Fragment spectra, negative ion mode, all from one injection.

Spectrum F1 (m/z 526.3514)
78.959 31 O3P-
168.043 13 C4H11NO4P-
377.247 8 C19H38O5P-
466.330 100 C23H49NO6P- (loss of C2H4O2)
467.337 11
526.351 8 C25H53NO8P- (precursor)
Best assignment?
C25H53NO8P-; most likely C24H52NO6P as [M+HCOO]-. No structure assigned. tR 814 s. Collision energy 30.

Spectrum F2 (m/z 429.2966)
63.016 2
67.908 2
67.912 12
74.025 22 C2H4NO2-
86.025 2 C3H4NO2-
87.056 31 C3H7N2O-
98.025 4 C4H4NO2-
99.056 37 C4H7N2O-
104.035 8 C3H6NO3-
113.035 2 C4H5N2O2-
116.035 4 C4H6NO3-
117.067 11 C4H9N2O2-
129.067 13 C5H9N2O2-
131.046 4 C4H7N2O3-
141.067 22 C6H9N2O2-
159.077 6 C6H11N2O3-
173.057 23 C6H9N2O4-
200.973 2
203.067 2 C7H11N2O5-
399.287 19 C21H39N2O5- (loss of CH2O)
411.286 2 C22H39N2O5- (loss of H2O)
429.297 100 C22H41N2O6- (precursor)
Identity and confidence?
C22H41N2O6-; most likely C22H42N2O6 as [M-H]-. No structure assigned. tR 803 s. Collision energy 30.
Candidates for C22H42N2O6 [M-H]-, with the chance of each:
N-3-hydroxy-13-methyl-hexadecanoyl glycyl-serine, CC(C)CCCCCCCCCCCC(O)CC(=O)NCC(=O)NC(CO)C(=O)O (0.24)
CCCCCCCCCCCCCCC(O)CC(=O)NCC(=O)NC(CO)C(=O)O (in silico) (0.08)
other (0.68)

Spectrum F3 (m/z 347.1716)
217.072 10 C9H13O6-
285.134 6 C14H21O6- (loss of C2H6O2)
301.166 100 C15H25O6- (loss of CH2O2)
302.168 8
Annotation?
Precursor ion composition C16H27O8-; no structure assigned. tR 831 s. Collision energy 30.

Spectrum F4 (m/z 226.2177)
86.061 3 C4H8NO-
181.160 11 C12H21O- (loss of C2H7N)
183.175 25 C12H23O- (loss of C2H5N)
184.179 1
208.207 4 C14H26N- (loss of H2O)
224.202 3
226.218 100 C14H28NO- (precursor)
What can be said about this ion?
C14H28NO-; most likely C14H29NO as [M-H]-. No structure assigned. tR 796 s. Collision energy 30.

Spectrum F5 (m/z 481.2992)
54.955 1
82.011 1
96.960 9 HO4S-
186.223 1
193.028 1
253.217 1 C16H29O2-
268.707 1
481.299 100 C27H45O5S- (precursor)
Which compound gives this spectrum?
C27H45O5S-; most likely C27H46O5S as [M-H]-. No structure assigned. Likely class: Steroids and steroid derivatives. tR 856 s. Collision energy 30.
Candidates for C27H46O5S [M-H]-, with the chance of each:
larsucosterol, CC(CCCC(C)(C)O)C1CCC2C3CC=C4CC(OS(=O)(=O)O)CCC4(C)C3CCC12C (0.44)
hydroxycholesterol 24-sulfate, CC(C)C(CCC(C)C1CCC2C3CC=C4CC(O)CCC4(C)C3CCC12C)OS(=O)(=O)O (0.07)
hydroxycholesterol 3-sulfate, CC(C)C(O)CCC(C)C1CCC2C3CC=C4CC(OS(=O)(=O)O)CCC4(C)C3CCC12C (0.05)
CC(C)CCCC(C)C1CCC2C3CC=C4CC(O)(OS(=O)(=O)O)CCC4(C)C3CCC12C (0.03)
other (0.41)

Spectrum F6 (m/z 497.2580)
79.957 51
80.965 3 HO3S-
96.960 5 HO4S-
163.076 15 C10H11O2-
243.033 4 C10H11O5S-
417.301 17 C26H41O4- (loss of SO3)
497.258 100 C26H41O7S- (precursor)
What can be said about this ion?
C26H41O7S-; most likely C26H42O7S as [M-H]-. No structure assigned. tR 861 s. Collision energy 30.
Candidates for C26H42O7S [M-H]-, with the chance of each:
Cc1c(C)c2c(c(C)c1OS(=O)(=O)O)CCC(C)(CCCC(C)CCCC(C)CCC(=O)O)O2 (in silico) (0.21)
other (0.79)

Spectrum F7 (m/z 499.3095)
96.960 20 HO4S-
124.828 1
499.310 100 C27H47O6S- (precursor)
Identity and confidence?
C27H47O6S-; most likely C27H48O6S as [M-H]-. No structure assigned. tR 796 s. Collision energy 30.
Candidates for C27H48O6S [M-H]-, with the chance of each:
CC(C)CCCC(C)C1CCC2C3CC(O)C4(O)CC(OS(=O)(=O)O)CCC4(C)C3CCC12C (0.18)
CC(C)C(CCC(C)C1CCC2C3C(O)CC4CC(O)CCC4(C)C3CCC12C)OS(=O)(=O)O (0.11)
CC(CCC(O)(OS(=O)(=O)O)C(C)C)C1CCC2C3C(O)CC4CCCCC4(C)C3CCC12C (0.06)
other (0.65)

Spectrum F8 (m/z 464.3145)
67.958 6
78.959 54 O3P-
96.960 5
140.012 27 C2H7NO4P-
152.996 3 C3H6O5P-
196.038 35 C5H11NO5P-
267.269 26 C18H35O-
403.260 4 C21H40O5P- (loss of C2H7NO)
464.314 100 C23H47NO6P- (precursor)
Best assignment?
Composition C23H47NO6P-; not identified further. tR 855 s. Collision energy 30.

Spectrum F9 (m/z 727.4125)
59.014 26 C2H3O2-
70.896 8
71.014 20 C3H3O2-
89.024 36 C3H5O3-
89.048 8
101.024 38 C4H5O3-
113.024 20 C5H5O3-
125.025 12 C6H5O3-
283.265 88 C18H35O2-
297.055 9
338.233 15
382.221 18
390.876 9
397.136 100 C15H25O12-
415.146 30 C15H27O13-
457.688 9
547.969 9
606.379 11
681.408 70 C33H61O14- (loss of CH2O2)
723.279 11
Best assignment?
Composition C34H63O16-; not identified further. tR 838 s. Collision energy 30.

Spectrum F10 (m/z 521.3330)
59.014 15 C2H3O2-
63.055 8
71.014 26 C3H3O2-
73.029 12 C3H5O2-
85.030 8 C4H5O2-
101.024 43 C4H5O3-
113.024 28 C5H5O3-
161.046 75 C6H9O5-
182.158 8
334.118 7
475.328 100 C25H47O8- (loss of CH2O2)
521.338 8 C26H49O10- (precursor)
Annotation?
Composition C26H49O10-; not identified further. tR 856 s. Collision energy 30.

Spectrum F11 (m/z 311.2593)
149.097 93 C10H13O-
169.123 4 C10H17O2-
183.012 18
293.249 11 C19H33O2- (loss of H2O)
311.258 100 C19H35O3- (precursor)
Annotation?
Composition C19H35O3-; not identified further. tR 831 s. Collision energy 30.

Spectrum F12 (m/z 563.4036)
88.040 100 C3H6NO2-
226.218 10 C14H28NO-
270.207 48 C15H28NO3-
563.404 62 C30H56N2NaO6- (precursor)
Annotation?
Composition C30H56N2NaO6-; not identified further. Another ion of the same compound would help confirm this. tR 795 s. Collision energy 30.

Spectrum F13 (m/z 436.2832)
78.959 47 O3P-
140.012 26 C2H7NO4P-
152.996 3 C3H6O5P-
196.038 36 C5H11NO5P-
237.222 2 C16H29O-
239.238 27 C16H31O-
375.230 4 C19H36O5P- (loss of C2H7NO)
436.283 100 C21H43NO6P- (precursor)
What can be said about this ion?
Composition C21H43NO6P-; not identified further. Likely class: Glycerophospholipids. tR 810 s. Collision energy 30.

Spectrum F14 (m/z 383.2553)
61.988 50
84.009 100 C3H2NO2-
88.040 23 C3H6NO2-
298.238 17 C17H32NO3- (loss of C3H3NO2)
Best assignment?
Best ion formula, uncertain: C20H35N2O5-. tR 835 s. Collision energy 30.

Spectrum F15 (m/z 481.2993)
96.960 55 HO4S-
481.299 100 C27H45O5S- (precursor)
What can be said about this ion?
C27H45O5S-; most likely C27H46O5S as [M-H]-. No structure assigned. tR 814 s. Collision energy 30.
Candidates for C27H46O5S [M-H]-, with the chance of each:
larsucosterol, CC(CCCC(C)(C)O)C1CCC2C3CC=C4CC(OS(=O)(=O)O)CCC4(C)C3CCC12C (0.44)
hydroxycholesterol 24-sulfate, CC(C)C(CCC(C)C1CCC2C3CC=C4CC(O)CCC4(C)C3CCC12C)OS(=O)(=O)O (0.07)
hydroxycholesterol 3-sulfate, CC(C)C(O)CCC(C)C1CCC2C3CC=C4CC(OS(=O)(=O)O)CCC4(C)C3CCC12C (0.07)
CC(C)CCCC(C)C1CCC2C3CC4OC45CC(OS(=O)(=O)O)CCC5(C)C3CCC12C (0.03)
26-hydroxycholesterol 3-sulfate, CC(CO)CCCC(C)C1CCC2C3CC=C4CC(OS(=O)(=O)O)CCC4(C)C3CCC12C (0.03)
other (0.36)

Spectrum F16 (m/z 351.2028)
247.119 23 C11H19O6-
261.134 13 C12H21O6- (loss of C4H10O2)
305.197 100 C15H29O6- (loss of CH2O2)
306.201 11
311.170 5 C13H27O8- (loss of C3H4)
What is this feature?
Level 4: C16H31O8-. tR 864 s. Collision energy 30.

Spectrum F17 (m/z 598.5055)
88.040 100 C3H6NO2-
89.044 4
254.249 6 C16H32NO-
298.238 85 C17H32NO3-
299.243 20
Which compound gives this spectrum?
Best ion formula, uncertain: C35H68NO6-. tR 836 s. Collision energy 30.

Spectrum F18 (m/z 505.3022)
59.014 3 C2H3O2-
67.988 5
67.992 12
71.014 11 C3H3O2-
75.009 7 C2H3O3-
85.029 9 C4H5O2-
87.009 4 C3H3O3-
95.013 7 C5H3O2-
99.009 9 C4H3O3-
113.024 20 C5H5O3-
249.061 15 C9H13O8-
255.233 72 C16H31O2-
256.236 5
267.071 5 C9H15O9-
505.301 100 C25H45O10- (precursor)
Identity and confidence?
Composition C25H45O10-; not identified further. tR 819 s. Collision energy 30.

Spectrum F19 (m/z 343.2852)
121.080 1
159.840 1
222.957 1
281.248 8 C18H33O2- (loss of C2H6O2)
294.254 1
297.279 10 C19H37O2- (loss of CH2O2)
343.285 100 C20H39O4- (precursor)
What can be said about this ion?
Composition C20H39O4-; not identified further. tR 809 s. Collision energy 30.

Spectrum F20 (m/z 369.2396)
61.988 66
72.993 9 C2HO3-
84.009 100 C3H2NO2-
88.040 57 C3H6NO2-
99.926 9
116.928 11
240.233 5 C15H30NO-
280.227 20 C17H30NO2- (loss of C2H3NO3)
284.222 18 C16H30NO3- (loss of C3H3NO2)
What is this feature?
Best ion formula, uncertain: C19H33N2O5-. tR 816 s. Collision energy 30.

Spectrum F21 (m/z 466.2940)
78.959 8 O3P-
96.960 11
140.011 6 C2H7NO4P-
196.038 11 C5H11NO5P-
269.248 100 C17H33O2-
270.251 6
466.294 66 C22H45NO7P- (precursor)
Best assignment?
[M-H]- of LPE 17:0, C22H46NO7P (rule-based lipid annotation). tR 819 s. Collision energy 30.

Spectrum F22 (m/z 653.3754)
59.014 31 C2H3O2-
71.014 29 C3H3O2-
83.014 9 C4H3O2-
85.029 5 C4H5O2-
87.009 38 C3H3O3-
89.024 33 C3H5O3-
101.024 23 C4H5O3-
113.024 34 C5H5O3-
119.035 13 C4H7O4-
141.019 4 C6H5O4-
143.035 9 C6H7O4-
161.046 13 C6H9O5-
179.056 16 C6H11O6-
283.264 94 C18H35O2-
284.267 6
297.280 46 C19H37O2-
323.098 25 C12H19O10-
325.275 7 C20H37O3-
341.109 56 C12H21O11-
607.370 100 C30H55O12- (loss of CH2O2)
608.374 13
Best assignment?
Composition C31H57O14-; not identified further. tR 852 s. Collision energy 30.

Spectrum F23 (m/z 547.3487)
52.981 8
59.014 17 C2H3O2-
71.014 21 C3H3O2-
73.029 10 C3H5O2-
85.029 18 C4H5O2-
101.024 59 C4H5O3-
111.103 9
113.024 29 C5H5O3-
161.045 81 C6H9O5-
389.980 10
501.342 100 C27H49O8- (loss of CH2O2)
501.410 13
Best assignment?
Composition C28H51O10-; not identified further. tR 865 s. Collision energy 30.

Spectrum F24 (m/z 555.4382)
88.040 100 C3H6NO2-
226.217 4 C14H28NO-
270.207 69 C15H28NO3-
270.253 9
284.223 74 C16H30NO3-
495.329 10
555.434 8 C31H59N2O6- (precursor)
What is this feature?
Precursor ion composition C31H59N2O6-; no structure assigned. tR 817 s. Collision energy 30.

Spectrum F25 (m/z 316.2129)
88.040 100 C3H6NO2-
226.218 9 C14H28NO- (loss of C2H2O4)
270.208 81 C15H28NO3- (loss of CH2O2)
271.211 6
What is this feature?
Composition C16H30NO5-; not identified further. tR 796 s. Collision energy 30.

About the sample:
Acquired on: Thermo Scientific Q Exactive Plus
